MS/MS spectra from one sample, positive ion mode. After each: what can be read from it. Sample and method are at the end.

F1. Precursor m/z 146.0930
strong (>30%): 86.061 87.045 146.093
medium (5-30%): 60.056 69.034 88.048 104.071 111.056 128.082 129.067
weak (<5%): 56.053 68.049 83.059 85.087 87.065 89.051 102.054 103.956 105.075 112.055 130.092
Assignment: Putatively 4-guanidinobutanoic acid (C5H11N3O2, [M+H]+): N=C(N)NCCCC(=O)O. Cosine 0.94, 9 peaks. Energy setting: 4.
Peak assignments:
  69.034 = C4H5O+ (loss of CH7N3O)
  86.061 = C4H8NO+ (loss of CH4N2O)
  87.045 = C4H7O2+ (loss of CH5N3)
  104.071 = C4H10NO2+ (loss of CH2N2)
  111.056 = C5H7N2O+ (loss of H2O + NH3)
  128.082 = C5H10N3O+ (loss of H2O)
  129.067 = C5H9N2O2+ (loss of NH3)
  146.093 = precursor

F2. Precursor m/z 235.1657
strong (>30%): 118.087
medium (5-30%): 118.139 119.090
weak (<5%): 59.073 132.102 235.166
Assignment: Ion formula C10H23N2O4+; adduct and structure open. Likely class: Carboxylic acids and derivatives. (p = 0.97). Energy setting: 4.
Peak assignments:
  118.087 = C5H12NO2+
  235.166 = precursor

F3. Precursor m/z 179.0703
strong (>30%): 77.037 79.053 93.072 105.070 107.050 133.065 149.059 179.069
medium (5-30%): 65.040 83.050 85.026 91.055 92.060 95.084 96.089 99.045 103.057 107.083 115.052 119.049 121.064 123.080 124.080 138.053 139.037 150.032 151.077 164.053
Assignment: Ion formula C10H11O3+; adduct and structure open. (p = 1.00). Energy setting: 4.
Peak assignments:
  83.050 = C5H7O+ (loss of C5H4O2)
  91.055 = C7H7+ (loss of C3H4O3)
  99.045 = C5H7O2+ (loss of C5H4O)
  105.070 = C8H9+ (loss of C2H2O3)
  107.050 = C7H7O+ (loss of C3H4O2)
  119.049 = C8H7O+ (loss of C2H4O2)
  123.080 = C8H11O+ (loss of C2O2)
  133.065 = C9H9O+ (loss of CH2O2)
  149.059 = C9H9O2+ (loss of CH2O)

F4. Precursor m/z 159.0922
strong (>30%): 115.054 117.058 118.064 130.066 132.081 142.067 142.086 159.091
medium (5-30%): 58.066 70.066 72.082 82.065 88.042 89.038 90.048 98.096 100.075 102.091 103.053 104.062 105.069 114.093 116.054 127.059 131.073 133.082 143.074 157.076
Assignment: Ion formula C10H11N2+; adduct and structure open. (p = 1.00). Energy setting: 4.
Peak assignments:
  70.066 = C4H8N+ (loss of C6H3N)
  82.065 = C5H8N+ (loss of C5H3N)
  104.062 = C8H8+•
  105.069 = C8H9+ (loss of C2H2N2)
  115.054 = C9H7+ (loss of CH4N2)
  117.058 = C8H7N+•
  130.066 = C9H8N+ (loss of CH3N)
  131.073 = C9H9N+•
  132.081 = C9H10N+ (loss of HCN)
  143.074 = C10H9N+•
  159.091 = precursor

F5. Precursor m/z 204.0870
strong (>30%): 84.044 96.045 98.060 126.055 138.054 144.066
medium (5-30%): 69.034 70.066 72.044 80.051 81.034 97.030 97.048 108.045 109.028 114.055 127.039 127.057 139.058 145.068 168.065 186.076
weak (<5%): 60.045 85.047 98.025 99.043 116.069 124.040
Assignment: Level 2: N-acetylglucosamine | C8H15NO6 | [M+H-H2O]+ | CC(=O)NC1C(O)OC(CO)C(O)C1O The isomer N-Acetyl-D-Mannosamine (CC(=O)NC(C=O)C(O)C(O)C(O)CO) fits about as well. Class: Organic oxygen compounds > Organooxygen compounds. Energy setting: 4.
Peak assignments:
  60.045 = C2H6NO+
  69.034 = C4H5O+
  80.051 = C5H6N+
  81.034 = C5H5O+
  84.044 = C4H6NO+
  96.045 = C5H6NO+
  98.060 = C5H8NO+
  99.043 = C5H7O2+
  108.045 = C6H6NO+ (loss of C2H8O4)
  126.055 = C6H8NO2+ (loss of C2H6O3)
  127.039 = C6H7O3+ (loss of C2H7NO2)
  144.066 = C6H10NO3+ (loss of C2H4O2)
  186.076 = C8H12NO4+ (loss of H2O)

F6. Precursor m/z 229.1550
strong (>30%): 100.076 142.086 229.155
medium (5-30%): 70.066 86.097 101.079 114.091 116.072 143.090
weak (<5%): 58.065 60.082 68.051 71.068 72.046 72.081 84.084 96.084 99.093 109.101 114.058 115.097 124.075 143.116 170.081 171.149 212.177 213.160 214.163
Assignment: Ion formula C11H21N2O3+; adduct and structure open. (p = 0.97). Energy setting: 4.
Chance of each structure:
  Tmap, CC(C(=O)N1CCCC1C(=O)[O-])[N+](C)(C)C as [M]+: 0.23
  C[N+](C)(C)CCC(=O)N1CCCC1C(=O)O as [M]+ (in silico): 0.03
  not listed: 0.74
Peak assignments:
  58.065 = C3H8N+
  60.082 = C3H10N+
  70.066 = C4H8N+
  86.097 = C5H12N+
  100.076 = C5H10NO+
  114.091 = C6H12NO+
  116.072 = C5H10NO2+
  124.075 = C7H10NO+
  142.086 = C7H12NO2+ (loss of C4H9NO)
  229.155 = precursor

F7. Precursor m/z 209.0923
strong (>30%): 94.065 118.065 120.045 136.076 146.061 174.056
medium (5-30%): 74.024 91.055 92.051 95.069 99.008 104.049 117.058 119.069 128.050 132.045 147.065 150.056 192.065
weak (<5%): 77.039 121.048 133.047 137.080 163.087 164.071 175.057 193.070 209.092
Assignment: Neutral formula C10H12N2O3 ([M+H]+); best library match Kynurenine, SMILES O=C(CC(N)C(=O)O)c1ccccc1N. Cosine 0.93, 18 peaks. Energy setting: 4.
Peak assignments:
  74.024 = C2H4NO2+
  77.039 = C6H5+ phenyl
  91.055 = C7H7+
  94.065 = C6H8N+
  99.008 = C4H3O3+
  104.049 = C7H6N+
  118.065 = C8H8N+ (loss of C2H5NO3)
  120.045 = C7H6NO+ (loss of C3H7NO2)
  128.050 = C9H6N+ (loss of CH7NO3)
  132.045 = C8H6NO+ (loss of C2H7NO2)
  136.076 = C8H10NO+ (loss of C2H3NO2)
  146.061 = C9H8NO+ (loss of CH5NO2)
  150.056 = C8H8NO2+ (loss of C2H5NO)
  164.071 = C9H10NO2+ (loss of CH3NO)
  174.056 = C10H8NO2+ (loss of H2O + NH3)
  192.065 = C10H10NO3+ (loss of NH3)
  209.092 = precursor

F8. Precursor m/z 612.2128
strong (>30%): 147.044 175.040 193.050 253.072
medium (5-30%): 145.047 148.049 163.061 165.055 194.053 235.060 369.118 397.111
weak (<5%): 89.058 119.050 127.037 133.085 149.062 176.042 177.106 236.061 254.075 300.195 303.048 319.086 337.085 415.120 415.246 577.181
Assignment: Likely formula C24H34O17 ([M+NH4]+, ion C24H38NO17+). (p = 0.92). Energy setting: 4.
Peak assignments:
  147.044 = C9H7O2+
  163.061 = C6H11O5+
  165.055 = C9H9O3+
  175.040 = C10H7O3+
  193.050 = C10H9O4+
  235.060 = C12H11O5+
  253.072 = C12H13O6+
  369.118 = C17H21O9+

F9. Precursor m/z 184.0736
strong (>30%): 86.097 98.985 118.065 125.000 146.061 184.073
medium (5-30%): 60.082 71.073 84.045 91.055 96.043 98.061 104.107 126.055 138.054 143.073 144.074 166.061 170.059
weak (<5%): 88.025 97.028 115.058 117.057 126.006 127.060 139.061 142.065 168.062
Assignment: Ion formula C5H15NO4P+; adduct and structure open. Possibly formed in the source. (p = 0.98). Energy setting: 4.
Peak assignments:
  84.045 = C4H6NO+
  86.097 = C5H12N+ (loss of H3PO4)
  98.061 = C5H8NO+ (loss of H7O3P)
  98.985 = H4O4P+ (loss of C5H11N)
  104.107 = C5H14NO+ (loss of HPO3)
  125.000 = C2H6O4P+ (loss of C3H9N)
  184.073 = precursor

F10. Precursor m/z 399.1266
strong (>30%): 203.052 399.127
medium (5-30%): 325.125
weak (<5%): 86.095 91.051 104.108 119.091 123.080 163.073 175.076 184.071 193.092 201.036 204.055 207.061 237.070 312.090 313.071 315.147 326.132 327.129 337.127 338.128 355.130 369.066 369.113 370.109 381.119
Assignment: No confident match or formula. Energy setting: 4.

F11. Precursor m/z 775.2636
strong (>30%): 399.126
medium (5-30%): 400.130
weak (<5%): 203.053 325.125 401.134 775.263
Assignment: Ion formula C34H40N8NaO12+; adduct and structure open. Likely class: Pteridines and derivatives. (p = 0.96). Energy setting: 4.

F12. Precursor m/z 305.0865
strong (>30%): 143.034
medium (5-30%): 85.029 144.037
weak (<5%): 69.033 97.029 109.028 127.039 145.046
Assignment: Likely formula C12H16O9 ([M+H]+, ion C12H17O9+). (p = 0.95). Energy setting: 4.
Chance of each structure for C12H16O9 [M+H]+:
  O=c1cc(COC2OC(CO)C(O)C(O)C2O)occ1O: 0.45
  O=c1cc(CO)occ1OC1OC(CO)C(O)C(O)C1O: 0.04
  not listed: 0.51
Peak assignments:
  85.029 = C4H5O2+
  97.029 = C5H5O2+
  143.034 = C6H7O4+

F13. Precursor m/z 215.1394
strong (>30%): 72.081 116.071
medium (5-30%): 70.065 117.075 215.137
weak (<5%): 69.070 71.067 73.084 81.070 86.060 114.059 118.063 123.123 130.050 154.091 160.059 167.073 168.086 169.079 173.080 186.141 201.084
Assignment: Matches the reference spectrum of Valylproline. Formula C10H18N2O3, ion [M+H]+, structure CC(C)C(N)C(=O)N1CCCC1C(=O)O. (Carboxylic acids and derivatives). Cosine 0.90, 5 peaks. Energy setting: 4.
Peak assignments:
  70.065 = C4H8N+ pyrrolinium (proline/pyrrolidine immonium)
  72.081 = C4H10N+ valine immonium
  116.071 = C5H10NO2+ (loss of C5H9NO)
  215.137 = precursor

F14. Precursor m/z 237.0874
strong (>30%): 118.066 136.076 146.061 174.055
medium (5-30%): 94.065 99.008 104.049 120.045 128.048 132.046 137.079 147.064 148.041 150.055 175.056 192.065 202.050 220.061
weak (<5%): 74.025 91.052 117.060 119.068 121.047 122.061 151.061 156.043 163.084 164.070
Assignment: Formylkynurenine, C11H12N2O4, [M+H]+, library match (level 2). SMILES NC(CC(=O)c1ccccc1NC=O)C(=O)O. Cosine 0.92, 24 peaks. Energy setting: 4.
Peak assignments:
  74.025 = C2H4NO2+
  94.065 = C6H8N+
  99.008 = C4H3O3+
  104.049 = C7H6N+
  118.066 = C8H8N+
  120.045 = C7H6NO+
  132.046 = C8H6NO+
  136.076 = C8H10NO+
  146.061 = C9H8NO+ (loss of C2H5NO3)
  150.055 = C8H8NO2+ (loss of C3H5NO2)
  164.070 = C9H10NO2+ (loss of C2H3NO2)
  174.055 = C10H8NO2+ (loss of CH5NO2)
  192.065 = C10H10NO3+ (loss of CH3NO)
  202.050 = C11H8NO3+ (loss of H2O + NH3)
  220.061 = C11H10NO4+ (loss of NH3)

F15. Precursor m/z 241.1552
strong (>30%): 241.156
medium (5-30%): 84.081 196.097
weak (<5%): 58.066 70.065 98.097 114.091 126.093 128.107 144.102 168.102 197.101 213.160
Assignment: Ion formula C12H21N2O3+; adduct and structure open. (p = 0.95). Energy setting: 4.
Peak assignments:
  58.066 = C3H8N+
  70.065 = C4H8N+
  84.081 = C5H10N+
  98.097 = C6H12N+
  114.091 = C6H12NO+
  128.107 = C7H14NO+
  144.102 = C7H14NO2+ (loss of C5H7NO)
  168.102 = C9H14NO2+ (loss of C3H7NO)
  196.097 = C10H14NO3+ (loss of C2H7N)
  213.160 = C11H21N2O2+ (loss of CO)
  241.156 = precursor

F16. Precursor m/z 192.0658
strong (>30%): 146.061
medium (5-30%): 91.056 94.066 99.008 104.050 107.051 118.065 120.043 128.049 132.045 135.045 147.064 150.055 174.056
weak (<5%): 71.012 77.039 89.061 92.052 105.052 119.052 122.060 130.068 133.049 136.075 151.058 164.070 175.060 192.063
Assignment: [M+H]+ of C10H9NO3. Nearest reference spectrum (2-oxo-2,3-dihydro-1H-indol-3-yl)acetic acid, O=C1Nc2ccccc2C1CC(=O)O; the fit is partial, so an isomer is as likely. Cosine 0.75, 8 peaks. Co-elutes with F14, which gives this ion as a fragment: possibly formed in the source. Energy setting: 4.
Peak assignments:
  77.039 = C6H5+
  104.050 = C7H6N+ (loss of C3H4O3)
  118.065 = C8H8N+ (loss of C2H2O3)
  128.049 = C9H6N+ (loss of CH2O2 + H2O)
  132.045 = C8H6NO+ (loss of C2H4O2)
  146.061 = C9H8NO+ (loss of CH2O2)
  174.056 = C10H8NO2+ (loss of H2O)

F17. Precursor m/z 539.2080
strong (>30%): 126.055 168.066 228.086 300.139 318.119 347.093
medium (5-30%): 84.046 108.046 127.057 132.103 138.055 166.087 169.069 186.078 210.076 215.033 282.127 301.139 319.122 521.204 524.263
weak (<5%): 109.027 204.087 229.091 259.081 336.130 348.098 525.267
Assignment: Likely formula C21H34N2O14 ([M+H]+, ion C21H35N2O14+). Likely class: Organooxygen compounds. (p = 0.93). Energy setting: 4.
Chance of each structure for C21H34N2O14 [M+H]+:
  (DAG)(NAM)-None, CC(=O)NC1C(OC2C(CO)OC(O)C(NC(C)=O)C2OC(C)C(=O)O)OC(COC(C)=O)C(O)C1O: 0.12
  CC(=O)NC1C(O)OC(CO)C(OC2OC(COC(C)=O)C(O)C(OC(C)C(=O)O)C2NC(C)=O)C1O (in silico): 0.08
  (NAG)(DAM)-None, CC(=O)NC1C(OC2C(COC(C)=O)OC(O)C(NC(C)=O)C2OC(C)C(=O)O)OC(CO)C(O)C1O: 0.05
  not listed: 0.75
Peak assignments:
  126.055 = C6H8NO2+
  138.055 = C7H8NO2+
  166.087 = C9H12NO2+
  168.066 = C8H10NO3+
  204.087 = C8H14NO5+
  210.076 = C10H12NO4+
  228.086 = C10H14NO5+
  318.119 = C13H20NO8+
  347.093 = C9H19N2O12+

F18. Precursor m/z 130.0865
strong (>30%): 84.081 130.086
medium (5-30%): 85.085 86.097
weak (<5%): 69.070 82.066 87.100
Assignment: Ion formula C6H12NO2+; adduct and structure open. Likely class: Carboxylic acids and derivatives. (p = 1.00). Energy setting: 4.
Peak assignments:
  84.081 = C5H10N+ (loss of CH2O2)
  86.097 = C5H12N+ (loss of CO2)
  130.086 = precursor

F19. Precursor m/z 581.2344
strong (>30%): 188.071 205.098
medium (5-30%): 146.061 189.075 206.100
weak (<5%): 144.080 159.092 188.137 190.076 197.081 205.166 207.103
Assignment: Not annotated. Energy setting: 4.

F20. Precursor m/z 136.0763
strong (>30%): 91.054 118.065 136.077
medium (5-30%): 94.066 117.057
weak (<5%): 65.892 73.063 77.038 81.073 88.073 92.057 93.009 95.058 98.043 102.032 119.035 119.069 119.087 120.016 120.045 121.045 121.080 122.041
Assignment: Ion formula C8H10NO+; adduct and structure open. Possibly formed in the source. (p = 1.00). Energy setting: 4.
Peak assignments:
  91.054 = C7H7+ (loss of CH3NO)
  94.066 = C6H8N+ (loss of C2H2O)
  117.057 = C8H7N+•
  118.065 = C8H8N+ (loss of H2O)
  136.077 = precursor

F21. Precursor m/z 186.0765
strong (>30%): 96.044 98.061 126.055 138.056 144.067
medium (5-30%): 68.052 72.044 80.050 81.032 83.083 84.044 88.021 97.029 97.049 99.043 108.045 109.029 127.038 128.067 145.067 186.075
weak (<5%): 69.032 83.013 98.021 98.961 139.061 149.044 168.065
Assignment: Ion formula C8H12NO4+; adduct and structure open. Likely class: Organooxygen compounds. (p = 1.00). Energy setting: 4.
Chance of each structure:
  N-acetylglucosamine, CC(=O)NC1C(O)OC(CO)C(O)C1O as [M+H-2H2O]+: 0.30
  N-Acetyl-D-Mannosamine, CC(=O)NC(C=O)C(O)C(O)C(O)CO as [M+H-2H2O]+: 0.13
  CC(=O)NC1C2OCC(O2)C(O)C1O as [M+H-H2O]+: 0.09
  2-Acetamidoglucal, CC(=O)NC1=COC(CO)C(O)C1O as [M+H-H2O]+: 0.08
  CC(=O)NC1=CC(O)C(CO)OC1O as [M+H-H2O]+: 0.06
  not listed: 0.34
Peak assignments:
  72.044 = C3H6NO+
  80.050 = C5H6N+
  83.013 = C4H3O2+
  84.044 = C4H6NO+
  96.044 = C5H6NO+ (loss of C3H6O3)
  97.029 = C5H5O2+ (loss of C3H7NO2)
  98.061 = C5H8NO+ (loss of C3H4O3)
  108.045 = C6H6NO+ (loss of C2H6O3)
  109.029 = C6H5O2+ (loss of C2H7NO2)
  126.055 = C6H8NO2+ (loss of C2H4O2)
  138.056 = C7H8NO2+ (loss of CH4O2)
  144.067 = C6H10NO3+ (loss of C2H2O)
  186.075 = precursor

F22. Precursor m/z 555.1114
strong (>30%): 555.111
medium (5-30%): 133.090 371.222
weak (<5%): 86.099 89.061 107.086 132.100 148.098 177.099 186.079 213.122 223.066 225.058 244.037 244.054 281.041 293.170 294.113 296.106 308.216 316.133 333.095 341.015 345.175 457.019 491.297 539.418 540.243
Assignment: Unassigned. Energy setting: 4.
